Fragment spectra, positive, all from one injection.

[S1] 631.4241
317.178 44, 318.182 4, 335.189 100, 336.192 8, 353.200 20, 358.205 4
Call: Unknown. RT = 6.4 min

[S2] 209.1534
55.055 4, 67.055 74 C5H7+, 69.070 4, 79.054 13 C6H7+, 81.070 100 C6H9+, 84.960 7, 91.054 5 C7H7+, 93.070 22 C7H9+, 95.085 95 C7H11+, 97.065 3, 105.070 5 C8H9+, 107.086 26 C8H11+, 109.065 4, 109.101 21 C8H13+, 117.070 3, 117.960 4, 119.086 3, 121.101 7 C9H13+, 131.085 21 C10H11+, 135.080 6 C9H11O+, 145.101 6 C11H13+, 147.117 8 C11H15+, 149.060 3, 149.132 27 C11H17+, 163.148 9 C12H19+, 173.132 29 C13H17+, 191.143 9 C13H19O+, 209.154 20 precursor
Call: Composition C13H21O2+; not identified further. RT = 6.3 min

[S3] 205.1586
67.054 3, 72.937 7, 79.054 4 C6H7+, 81.070 7 C6H9+, 91.054 8 C7H7+, 93.070 12 C7H9+, 95.085 8 C7H11+, 105.070 10 C8H9+, 107.086 15 C8H11+, 109.065 7 C7H9O+, 109.101 8 C8H13+, 113.964 59, 119.085 14 C9H11+, 121.101 26 C9H13+, 123.080 4 C8H11O+, 131.086 17 C10H11+, 131.974 26, 133.101 4 C10H13+, 135.116 4, 145.101 33 C11H13+, 147.118 6 C11H15+, 154.990 4, 159.117 11 C12H15+, 161.132 17 C12H17+, 163.098 6, 187.148 91 C14H19+, 188.152 6, 205.159 100 precursor
Call: Composition C14H21O+; not identified further. RT = 6.3 min

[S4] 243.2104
67.055 4 C5H7+, 69.070 3 C5H9+, 79.054 3 C6H7+, 81.070 7 C6H9+, 91.054 6 C7H7+, 93.070 6 C7H9+, 95.086 7 C7H11+, 105.070 6 C8H9+, 107.085 5 C8H11+, 109.101 5 C8H13+, 117.070 8 C9H9+, 119.086 6 C9H11+, 121.101 8 C9H13+, 123.117 2 C9H15+, 131.085 24 C10H11+, 133.101 6 C10H13+, 135.117 6 C10H15+, 145.101 19 C11H13+, 147.117 10 C11H15+, 149.133 4 C11H17+, 159.117 19 C12H15+, 161.132 15 C12H17+, 173.133 22 C13H17+, 175.149 3 C13H19+, 187.148 16 C14H19+, 201.164 5 C15H21+, 215.180 3 C16H23+, 243.211 100 precursor
Call: Composition C18H27+; not identified further. RT = 6.3 min.
Chance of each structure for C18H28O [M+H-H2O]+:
CCC=CCC=CCC=CC=CC(O)CC=CCC (in silico) 0.04
CCC=CCC=CC=CC(O)CC=CCC=CCC (in silico) 0.03
CCC=CCC=CCC=CCC=CC=CC(O)CC (in silico) 0.03
something else 0.90

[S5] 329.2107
81.070 17 C6H9+, 86.061 4, 104.867 5, 161.095 7 C11H13O+, 173.132 9 C13H17+, 241.196 19 C18H25+, 251.180 21 C19H23+, 269.190 100 C19H25O+, 318.363 5, 320.293 5, 329.209 37 precursor
Call: Composition C21H29O3+; not identified further. Likely class: Steroids and steroid derivatives. RT = 6.3 min

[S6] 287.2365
81.070 4 C6H9+, 95.085 11 C7H11+, 97.064 9 C6H9O+, 107.085 5 C8H11+, 109.101 6 C8H13+, 119.085 10 C9H11+, 121.101 5 C9H13+, 123.117 4 C9H15+, 133.101 4 C10H13+, 135.117 5 C10H15+, 145.101 10 C11H13+, 147.117 5 C11H15+, 149.133 5 C11H17+, 159.116 5 C12H15+, 161.132 4 C12H17+, 163.148 4 C12H19+, 173.132 9 C13H17+, 187.148 10 C14H19+, 199.148 5 C15H19+, 213.164 10 C16H21+, 227.180 4 C17H23+, 229.196 3 C17H25+, 240.909 4, 243.210 18 C18H27+, 269.226 68 C20H29+, 269.254 3, 270.228 4, 287.236 100 precursor
Call: Composition C20H31O+; not identified further. RT = 6.4 min

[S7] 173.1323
67.055 1, 79.054 3 C6H7+, 81.070 3 C6H9+, 90.903 7, 91.054 6 C7H7+, 93.070 3 C7H9+, 105.070 6 C8H9+, 117.070 10 C9H9+, 119.086 5 C9H11+, 131.085 62 C10H11+, 131.929 7, 145.101 12 C11H13+, 149.940 18, 150.014 4, 173.132 100 precursor
Call: Composition C13H17+; not identified further. RT = 6.3 min

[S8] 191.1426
67.054 3, 79.054 5 C6H7+, 81.070 11 C6H9+, 83.049 3, 91.054 8 C7H7+, 93.070 11 C7H9+, 95.049 2, 95.086 11 C7H11+, 97.065 6 C6H9O+, 105.070 8 C8H9+, 107.085 14 C8H11+, 109.065 3, 117.070 7 C9H9+, 119.086 3, 121.101 7 C9H13+, 131.086 33 C10H11+, 133.065 2, 133.101 3, 135.081 2, 135.117 2, 145.101 11 C11H13+, 147.117 29 C11H15+, 149.097 2, 149.133 2, 173.133 89 C13H17+, 174.136 6, 191.143 100 precursor
Call: Composition C13H19O+; not identified further. RT = 6.3 min

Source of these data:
Source given for the study: C57BL/6N
Acquired on: Q Exactive
This injection: time: post stress; material: rodent bedding; method: C18 reverse phase, positive mode, Q Exactive; extract: methanol-water (1:1); latitude and longitude as deposited: 42.06 N, 87.67 W
Dataset: ONR Primary - Stool
